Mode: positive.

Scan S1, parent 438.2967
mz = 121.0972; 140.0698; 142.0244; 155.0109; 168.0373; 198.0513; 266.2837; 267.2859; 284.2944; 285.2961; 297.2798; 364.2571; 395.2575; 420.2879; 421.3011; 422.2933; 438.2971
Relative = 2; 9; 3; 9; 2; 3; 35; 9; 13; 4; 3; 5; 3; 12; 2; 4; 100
label = -; -; -; C3H8O5P+; -; C5H13NO5P+; C18H36N+; -; C18H38NO+; -; -; -; -; C21H43NO5P+ (loss of H2O); -; -; precursor
C21H44NO6P, [M+H]+: LPE O-16:1 or an isomer (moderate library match). (ether lysophosphatidylethanolamine). Retention time: 7.1 min.

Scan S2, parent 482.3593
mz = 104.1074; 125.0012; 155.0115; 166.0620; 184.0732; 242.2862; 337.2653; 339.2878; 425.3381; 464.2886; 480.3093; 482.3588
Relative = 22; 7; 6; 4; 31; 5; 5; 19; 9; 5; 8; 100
label = C5H14NO+; -; -; C5H13NO3P+; C5H15NO4P+; -; -; C21H39O3+; C22H50O5P+ (loss of C2H3NO); -; -; precursor
C24H53NO6P+; most likely C24H52NO6P as [M+H]+. No structure assigned. Confidence 0.91. Retention time: 7.2 min.

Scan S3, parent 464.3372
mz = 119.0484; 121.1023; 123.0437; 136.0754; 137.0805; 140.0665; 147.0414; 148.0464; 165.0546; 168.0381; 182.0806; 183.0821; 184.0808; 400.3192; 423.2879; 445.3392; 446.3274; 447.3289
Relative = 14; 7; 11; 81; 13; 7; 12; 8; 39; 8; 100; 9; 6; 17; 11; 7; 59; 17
label = C8H7O+; -; C7H7O2+; C8H10NO+; -; -; -; -; C9H9O3+; -; C9H12NO3+; -; -; C26H42NO2+ (loss of CH2O2 + H2O); -; -; C27H44NO4+ (loss of H2O); -
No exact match. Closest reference: 3-hydroxyhexadecanoyl tyrosine, CCCCCCCCCCCCCC(O)CC(=O)NC(Cc1ccc(O)cc1)C(=O)O ([M+H]+ 436.3057), shifted by +28.0313 (+C2H4). That gives C27H45NO5 ([M+H]+). Treat the relationship as a lead only. Retention time: 7.3 min.

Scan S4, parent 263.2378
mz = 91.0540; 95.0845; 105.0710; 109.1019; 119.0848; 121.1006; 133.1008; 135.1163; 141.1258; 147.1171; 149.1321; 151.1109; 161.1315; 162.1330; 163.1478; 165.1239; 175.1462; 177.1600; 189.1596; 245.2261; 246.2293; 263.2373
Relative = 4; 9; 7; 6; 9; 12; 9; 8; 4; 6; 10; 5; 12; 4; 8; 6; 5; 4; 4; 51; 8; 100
label = C7H7+; C7H11+; -; C8H13+; C9H11+; C9H13+; C10H13+; C10H15+; -; C11H15+; C11H17+; C10H15O+; C12H17+; -; C12H19+; -; -; -; -; C18H29+ (loss of H2O); -; precursor
The ion is C18H31O+. Confidence 1.00. Retention time: 7.5 min.

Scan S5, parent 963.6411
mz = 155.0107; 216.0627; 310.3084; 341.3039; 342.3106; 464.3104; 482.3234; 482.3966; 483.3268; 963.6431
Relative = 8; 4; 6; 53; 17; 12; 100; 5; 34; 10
label = C3H8O5P+; C5H15NO6P+; C20H40NO+; C21H41O3+; -; C23H47NO6P+; -; -; -; precursor
The ion is C46H97N2O14P2+. Class: Glycerophospholipids. Confidence 0.95. Retention time: 7.9 min.

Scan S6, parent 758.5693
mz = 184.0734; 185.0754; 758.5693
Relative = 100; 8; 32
label = C5H15NO4P+; -; precursor
Fragments are those of a phosphatidylcholine. Mass fits PC 34:2, C42H80NO8P, as [M+H]+. Sum composition; the individual chains are not resolved. Retention time: 7.9 min.

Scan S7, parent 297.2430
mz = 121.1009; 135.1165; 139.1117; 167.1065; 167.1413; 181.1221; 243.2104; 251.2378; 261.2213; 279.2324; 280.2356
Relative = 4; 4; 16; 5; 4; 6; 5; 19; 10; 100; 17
label = C9H13+; C10H15+; C9H15O+; C10H15O2+; -; C11H17O2+; C18H27+ (loss of 3 H2O); C17H31O+ (loss of CH2O2); C18H29O+ (loss of 2 H2O); C18H31O2+ (loss of H2O); -
C18H33O3+; most likely C18H32O3 as [M+H]+. No structure assigned. Confidence 0.87. Retention time: 7.9 min.

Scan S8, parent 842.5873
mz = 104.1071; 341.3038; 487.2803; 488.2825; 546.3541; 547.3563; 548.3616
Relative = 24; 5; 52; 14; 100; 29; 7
Not annotated. Retention time: 7.9 min.

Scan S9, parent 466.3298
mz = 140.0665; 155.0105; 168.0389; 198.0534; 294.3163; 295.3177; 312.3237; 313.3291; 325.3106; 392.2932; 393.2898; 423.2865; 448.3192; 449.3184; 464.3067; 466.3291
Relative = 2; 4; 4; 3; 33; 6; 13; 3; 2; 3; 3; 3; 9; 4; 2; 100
label = -; C3H8O5P+; -; C5H13NO5P+; C20H40N+; -; -; -; C21H41O2+; C20H43NO4P+ (loss of C3H6O2); -; C21H44O6P+ (loss of C2H5N); C23H47NO5P+ (loss of H2O); -; -; precursor
C23H49NO6P+; most likely C23H48NO6P as [M+H]+. No structure assigned. Class: Glycerophospholipids. Confidence 0.95. Retention time: 8.2 min.
Chance of each structure for C23H48NO6P [M+H]+: CCCCCCCCC=CCCCCCCCCNCCOP(=O)(O)OCC(O)CO (in silico): 9%; other: 91%

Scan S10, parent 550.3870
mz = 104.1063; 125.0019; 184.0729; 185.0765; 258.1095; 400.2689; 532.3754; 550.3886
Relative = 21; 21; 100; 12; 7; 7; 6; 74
label = C5H14NO+; -; C5H15NO4P+; -; C8H21NO6P+; -; C28H55NO6P+ (loss of H2O); precursor
[M+H]+ of LPC 20:1, C28H56NO7P (rule-based lipid annotation). The chain is known only by its carbons and double bonds. Retention time: 8.2 min.

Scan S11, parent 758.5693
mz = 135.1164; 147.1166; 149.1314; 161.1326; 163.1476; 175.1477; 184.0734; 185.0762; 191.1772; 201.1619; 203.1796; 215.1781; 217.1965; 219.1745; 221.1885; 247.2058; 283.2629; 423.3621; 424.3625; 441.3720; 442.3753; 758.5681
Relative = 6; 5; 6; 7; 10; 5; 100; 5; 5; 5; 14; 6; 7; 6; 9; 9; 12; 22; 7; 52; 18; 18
label = C10H15+; C11H15+; C11H17+; C12H17+; C12H19+; C13H19+; C5H15NO4P+; -; -; -; C15H23+; C16H23+; -; C15H23O+; C15H25O+; C17H27O+; C18H35O2+; -; -; -; -; precursor
[M+H]+ of PC 34:2, C42H80NO8P (rule-based lipid annotation). Retention time: 8.2 min.

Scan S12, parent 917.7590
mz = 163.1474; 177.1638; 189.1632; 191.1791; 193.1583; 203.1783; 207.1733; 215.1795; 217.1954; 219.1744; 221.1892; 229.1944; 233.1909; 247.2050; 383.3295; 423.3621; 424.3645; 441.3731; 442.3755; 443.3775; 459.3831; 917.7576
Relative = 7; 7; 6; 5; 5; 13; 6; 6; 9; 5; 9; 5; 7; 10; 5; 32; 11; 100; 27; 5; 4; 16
label = C12H19+; C13H21+; C14H21+; C14H23+; C13H21O+; C15H23+; C14H23O+; C16H23+; C16H25+; C15H23O+; C15H25O+; C17H25+; C16H25O+; C17H27O+; C27H43O+; C30H47O+; -; C30H49O2+; -; -; C30H51O3+; precursor
The ion is C60H101O6+. Class: Prenol lipids. Confidence 0.97. Retention time: 8.3 min.

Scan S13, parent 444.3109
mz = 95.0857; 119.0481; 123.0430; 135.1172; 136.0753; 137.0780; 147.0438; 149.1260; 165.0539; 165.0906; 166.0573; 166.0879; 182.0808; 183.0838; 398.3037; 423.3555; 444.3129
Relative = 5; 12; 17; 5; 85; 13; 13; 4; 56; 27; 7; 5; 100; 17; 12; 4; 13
label = C7H11+; C8H7O+; C7H7O2+; -; C8H10NO+; -; C9H7O2+; -; C9H9O3+; -; -; -; C9H12NO3+; -; -; -; precursor
Lipid FA 18:2 amide of tyrosine (C27H41NO4, [M+H]+), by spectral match. Belongs to N-acyl amide. Retention time: 8.4 min.

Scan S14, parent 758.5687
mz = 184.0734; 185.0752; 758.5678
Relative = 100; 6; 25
label = C5H15NO4P+; -; precursor
[M+H]+ of PC 34:2, C42H80NO8P (rule-based lipid annotation). Retention time: 8.4 min.

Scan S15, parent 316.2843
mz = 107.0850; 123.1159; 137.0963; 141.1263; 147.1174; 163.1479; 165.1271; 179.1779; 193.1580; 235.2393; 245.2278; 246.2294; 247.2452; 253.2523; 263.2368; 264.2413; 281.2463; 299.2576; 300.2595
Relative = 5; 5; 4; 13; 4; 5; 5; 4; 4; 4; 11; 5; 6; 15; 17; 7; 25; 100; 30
label = C8H11+; C9H15+; C9H13O+; C9H17O+; C11H15+; C12H19+; C11H17O+; -; -; -; -; -; -; C17H33O+ (loss of CH5NO2); C18H31O+ (loss of 2 H2O + NH3); -; C18H33O2+ (loss of H2O + NH3); C18H35O3+ (loss of NH3); -
C18H38NO3+; most likely C18H34O3 as [M+NH4]+. No structure assigned. Class: Fatty Acyls. Confidence 0.94. Retention time: 8.4 min.
Chance of each structure for C18H34O3 [M+NH4]+: 10-Oxooctadecanoic acid, CCCCCCCCC(=O)CCCCCCCCC(=O)O: 28%; FA 18:1+1O, CCCCCCCCC1OC1CCCCCCCC(=O)O: 5%; other: 67%

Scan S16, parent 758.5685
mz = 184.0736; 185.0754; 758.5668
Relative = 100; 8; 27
label = C5H15NO4P+; -; precursor
PC 34:2, C42H80NO8P, [M+H]+; phosphatidylcholine by its class-specific fragments. Retention time: 8.6 min.

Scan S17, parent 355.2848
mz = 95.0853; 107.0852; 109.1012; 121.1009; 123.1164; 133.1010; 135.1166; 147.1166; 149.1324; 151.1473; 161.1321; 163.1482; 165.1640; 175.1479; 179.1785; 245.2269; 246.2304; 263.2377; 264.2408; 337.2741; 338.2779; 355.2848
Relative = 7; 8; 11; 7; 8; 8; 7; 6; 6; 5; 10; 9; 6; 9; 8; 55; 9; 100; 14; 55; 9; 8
label = C7H11+; C8H11+; C8H13+; C9H13+; C9H15+; C10H13+; C10H15+; C11H15+; C11H17+; C11H19+; C12H17+; C12H19+; C12H21+; C13H19+; C13H23+; C18H29+; -; C18H31O+ (loss of C3H8O3); -; C21H37O3+ (loss of H2O); -; precursor
C21H39O4+; most likely C21H38O4 as [M+H]+. No structure assigned. Confidence 0.97. Retention time: 8.6 min.

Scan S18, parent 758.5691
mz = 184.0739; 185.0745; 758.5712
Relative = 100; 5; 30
label = C5H15NO4P+; -; precursor
Lipid: PC 34:2 (C42H80NO8P, [M+H]+). Retention time: 8.6 min.

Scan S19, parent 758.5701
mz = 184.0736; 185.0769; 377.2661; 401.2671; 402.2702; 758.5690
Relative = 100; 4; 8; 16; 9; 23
label = C5H15NO4P+; -; C23H37O4+; -; -; precursor
[M+H]+ of PC 34:2, C42H80NO8P (rule-based lipid annotation). Retention time: 8.7 min.

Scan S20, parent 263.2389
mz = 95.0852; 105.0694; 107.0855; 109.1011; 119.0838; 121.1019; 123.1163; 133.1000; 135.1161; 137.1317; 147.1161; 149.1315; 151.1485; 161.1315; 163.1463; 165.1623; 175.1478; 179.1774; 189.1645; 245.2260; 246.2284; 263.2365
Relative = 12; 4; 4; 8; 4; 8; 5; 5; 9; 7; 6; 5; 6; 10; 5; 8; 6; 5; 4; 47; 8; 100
label = C7H11+; C8H9+; C8H11+; C8H13+; -; C9H13+; C9H15+; C10H13+; C10H15+; C10H17+; C11H15+; C11H17+; C11H19+; C12H17+; -; -; C13H19+ (loss of C5H12O); -; C14H21+ (loss of C4H10O); C18H29+ (loss of H2O); -; precursor
The ion is C18H31O+. Class: Fatty Acyls. Confidence 1.00. Retention time: 8.7 min.

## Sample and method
Organism: Homo sapiens
Instrument: maXis
Study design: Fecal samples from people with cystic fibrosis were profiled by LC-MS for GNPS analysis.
Material: feces
Clinical group: cystic fibrosis
Project: CF Fecal study
Keywords: cystic fibrosis, fecal
